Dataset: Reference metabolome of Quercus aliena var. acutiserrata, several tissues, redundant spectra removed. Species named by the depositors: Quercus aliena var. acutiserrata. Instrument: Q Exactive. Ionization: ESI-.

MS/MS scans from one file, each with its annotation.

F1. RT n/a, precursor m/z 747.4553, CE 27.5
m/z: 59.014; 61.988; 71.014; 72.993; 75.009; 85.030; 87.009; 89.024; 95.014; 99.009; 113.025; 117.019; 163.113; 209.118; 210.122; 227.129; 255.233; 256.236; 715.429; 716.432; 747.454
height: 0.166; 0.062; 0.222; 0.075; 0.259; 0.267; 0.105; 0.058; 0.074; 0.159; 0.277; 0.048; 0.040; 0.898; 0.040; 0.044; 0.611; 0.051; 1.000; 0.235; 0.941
Ion C38H67O14-, likely [M-H]- of C38H68O14; structure open.
Annotated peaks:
m/z 59.014 C2H3O2-
m/z 71.014 C3H3O2-
m/z 72.993 C2HO3-
m/z 75.009 C2H3O3-
m/z 85.030 C4H5O2-
m/z 87.009 C3H3O3-
m/z 89.024 C3H5O3-
m/z 95.014 C5H3O2-
m/z 99.009 C4H3O3-
m/z 113.025 C5H5O3-
m/z 117.019 C4H5O4-
m/z 163.113 C11H15O-
m/z 209.118 C12H17O3-
m/z 227.129 C12H19O4-
m/z 255.233 C16H31O2-
m/z 715.429 C37H63O13- (CH4O lost)
m/z 747.454 C38H67O14- (precursor)

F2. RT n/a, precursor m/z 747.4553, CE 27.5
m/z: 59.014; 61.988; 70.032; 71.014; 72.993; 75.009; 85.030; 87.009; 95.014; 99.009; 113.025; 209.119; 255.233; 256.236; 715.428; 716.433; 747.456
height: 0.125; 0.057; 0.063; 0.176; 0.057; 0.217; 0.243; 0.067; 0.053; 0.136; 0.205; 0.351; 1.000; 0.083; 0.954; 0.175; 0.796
Ion C38H67O14-, likely [M-H]- of C38H68O14; structure open.
Annotated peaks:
m/z 59.014 C2H3O2-
m/z 71.014 C3H3O2-
m/z 72.993 C2HO3-
m/z 75.009 C2H3O3-
m/z 85.030 C4H5O2-
m/z 87.009 C3H3O3-
m/z 95.014 C5H3O2-
m/z 99.009 C4H3O3-
m/z 113.025 C5H5O3-
m/z 209.119 C12H17O3-
m/z 255.233 C16H31O2-
m/z 715.428 C37H63O13- (CH4O lost)
m/z 747.456 C38H67O14- (precursor)

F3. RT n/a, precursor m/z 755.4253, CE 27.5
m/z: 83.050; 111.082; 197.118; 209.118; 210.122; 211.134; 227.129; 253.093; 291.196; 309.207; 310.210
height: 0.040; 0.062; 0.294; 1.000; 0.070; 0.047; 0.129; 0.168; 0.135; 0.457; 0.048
No annotation.

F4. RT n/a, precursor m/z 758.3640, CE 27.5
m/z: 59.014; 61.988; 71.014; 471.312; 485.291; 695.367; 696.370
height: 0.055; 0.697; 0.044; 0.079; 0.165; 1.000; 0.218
Not annotated.

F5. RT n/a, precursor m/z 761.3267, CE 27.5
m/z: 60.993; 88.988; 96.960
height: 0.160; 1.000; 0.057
Not annotated.

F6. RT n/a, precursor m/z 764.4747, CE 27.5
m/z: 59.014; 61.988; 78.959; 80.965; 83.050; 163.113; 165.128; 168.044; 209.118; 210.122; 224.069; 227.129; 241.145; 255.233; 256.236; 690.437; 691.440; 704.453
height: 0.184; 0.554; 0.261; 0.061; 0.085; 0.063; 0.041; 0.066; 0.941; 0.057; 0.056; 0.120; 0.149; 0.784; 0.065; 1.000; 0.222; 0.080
Ion formula C38H71NO12P-; adduct and structure open. Class: Glycerophospholipids.
Annotated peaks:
m/z 59.014 C2H3O2-
m/z 78.959 O3P-
m/z 83.050 C5H7O-
m/z 163.113 C11H15O-
m/z 165.128 C11H17O-
m/z 168.044 C4H11NO4P-
m/z 209.118 C12H17O3-
m/z 224.069 C7H15NO5P-
m/z 227.129 C12H19O4-
m/z 241.145 C13H21O4-
m/z 255.233 C16H31O2-
m/z 690.437 C35H65NO10P- (C3H6O2 lost)
m/z 704.453 C36H67NO10P- (C2H4O2 lost)

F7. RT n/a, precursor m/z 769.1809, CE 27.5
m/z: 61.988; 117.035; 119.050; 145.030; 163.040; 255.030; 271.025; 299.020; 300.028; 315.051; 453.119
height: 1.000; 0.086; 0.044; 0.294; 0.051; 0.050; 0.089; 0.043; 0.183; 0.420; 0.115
No annotation.

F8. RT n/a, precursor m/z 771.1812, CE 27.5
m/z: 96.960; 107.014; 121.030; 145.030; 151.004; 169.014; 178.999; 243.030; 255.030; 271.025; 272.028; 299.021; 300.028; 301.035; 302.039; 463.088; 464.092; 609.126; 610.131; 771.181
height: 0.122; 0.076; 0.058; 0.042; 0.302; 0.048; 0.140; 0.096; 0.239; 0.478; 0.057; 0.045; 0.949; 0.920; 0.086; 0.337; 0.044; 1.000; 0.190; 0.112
Unassigned.

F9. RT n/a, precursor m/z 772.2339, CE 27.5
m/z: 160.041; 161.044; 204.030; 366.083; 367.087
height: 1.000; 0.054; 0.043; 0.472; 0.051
Unassigned.

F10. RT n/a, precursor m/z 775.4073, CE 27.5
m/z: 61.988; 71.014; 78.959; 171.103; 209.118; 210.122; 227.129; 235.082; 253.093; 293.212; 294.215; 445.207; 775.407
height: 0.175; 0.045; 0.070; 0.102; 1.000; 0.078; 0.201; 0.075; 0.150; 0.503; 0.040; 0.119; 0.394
Unknown.

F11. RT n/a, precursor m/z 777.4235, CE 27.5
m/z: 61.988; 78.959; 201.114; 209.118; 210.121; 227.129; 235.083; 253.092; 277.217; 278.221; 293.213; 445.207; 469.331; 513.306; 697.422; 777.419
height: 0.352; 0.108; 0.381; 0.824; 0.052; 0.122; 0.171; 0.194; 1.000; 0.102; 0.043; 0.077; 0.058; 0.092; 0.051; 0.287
Unknown.

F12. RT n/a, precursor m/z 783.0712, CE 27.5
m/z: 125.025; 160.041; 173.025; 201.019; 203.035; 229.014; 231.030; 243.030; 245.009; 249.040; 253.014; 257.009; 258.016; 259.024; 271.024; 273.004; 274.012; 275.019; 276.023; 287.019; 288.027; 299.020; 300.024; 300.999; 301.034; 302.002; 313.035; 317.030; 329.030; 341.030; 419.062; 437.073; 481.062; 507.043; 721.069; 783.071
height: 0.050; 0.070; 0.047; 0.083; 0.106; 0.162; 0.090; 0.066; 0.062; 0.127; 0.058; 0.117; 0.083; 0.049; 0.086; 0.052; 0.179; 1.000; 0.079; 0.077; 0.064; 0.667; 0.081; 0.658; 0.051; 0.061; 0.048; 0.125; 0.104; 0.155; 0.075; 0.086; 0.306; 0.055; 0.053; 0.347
Ion formula C34H23O22-; adduct and structure open.
Annotated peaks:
m/z 125.025 C6H5O3-
m/z 203.035 C11H7O4-
m/z 231.030 C12H7O5-
m/z 243.030 C13H7O5-
m/z 249.040 C12H9O6-
m/z 275.019 C13H7O7-
m/z 313.035 C16H9O7-
m/z 317.030 C15H9O8-
m/z 329.030 C16H9O8-
m/z 341.030 C17H9O8-
m/z 419.062 C19H15O11-
m/z 507.043 C21H15O15-
m/z 721.069 C33H21O19- (CH2O3 lost)
m/z 783.071 C34H23O22- (precursor)

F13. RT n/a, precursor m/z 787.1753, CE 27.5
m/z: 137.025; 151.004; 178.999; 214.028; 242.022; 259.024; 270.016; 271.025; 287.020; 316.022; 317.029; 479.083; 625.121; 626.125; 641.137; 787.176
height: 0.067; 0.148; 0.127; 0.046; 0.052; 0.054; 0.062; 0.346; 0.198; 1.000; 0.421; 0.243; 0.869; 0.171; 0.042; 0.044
Ion C36H35O20-, likely [M-H]- of C36H36O20; structure open. Class: Flavonoids.
Annotated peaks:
m/z 137.025 C7H5O3-
m/z 259.024 C13H7O6-
m/z 316.022 C15H8O8-•
m/z 479.083 C21H19O13-
m/z 625.121 C30H25O15- (C6H10O5 lost)
m/z 641.137 C27H29O18- (C9H6O2 lost)
m/z 787.176 C36H35O20- (precursor)

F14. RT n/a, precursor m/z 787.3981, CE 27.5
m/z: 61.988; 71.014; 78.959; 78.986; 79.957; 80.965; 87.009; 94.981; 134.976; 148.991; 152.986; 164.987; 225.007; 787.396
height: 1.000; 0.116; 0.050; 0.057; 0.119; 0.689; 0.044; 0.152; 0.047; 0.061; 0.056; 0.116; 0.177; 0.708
Unknown.

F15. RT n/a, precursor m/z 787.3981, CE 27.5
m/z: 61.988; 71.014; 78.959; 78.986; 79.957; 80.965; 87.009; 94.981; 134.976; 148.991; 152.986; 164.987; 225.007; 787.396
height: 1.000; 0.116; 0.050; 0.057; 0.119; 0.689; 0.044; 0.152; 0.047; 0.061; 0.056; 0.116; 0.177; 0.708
Not annotated.

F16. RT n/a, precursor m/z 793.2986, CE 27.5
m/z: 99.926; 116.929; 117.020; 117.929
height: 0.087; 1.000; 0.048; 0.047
Not annotated.

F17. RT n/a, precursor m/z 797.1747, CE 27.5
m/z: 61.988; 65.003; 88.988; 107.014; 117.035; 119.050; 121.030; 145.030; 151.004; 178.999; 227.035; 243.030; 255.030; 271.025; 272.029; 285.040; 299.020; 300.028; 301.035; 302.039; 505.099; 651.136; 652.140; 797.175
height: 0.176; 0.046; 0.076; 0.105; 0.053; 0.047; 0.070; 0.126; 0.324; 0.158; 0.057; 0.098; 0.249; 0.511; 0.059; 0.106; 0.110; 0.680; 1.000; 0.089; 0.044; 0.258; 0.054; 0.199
No confident match or formula.

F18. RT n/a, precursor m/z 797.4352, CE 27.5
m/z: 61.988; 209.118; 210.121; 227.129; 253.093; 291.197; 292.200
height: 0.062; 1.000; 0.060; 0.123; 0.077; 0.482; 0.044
Unknown.
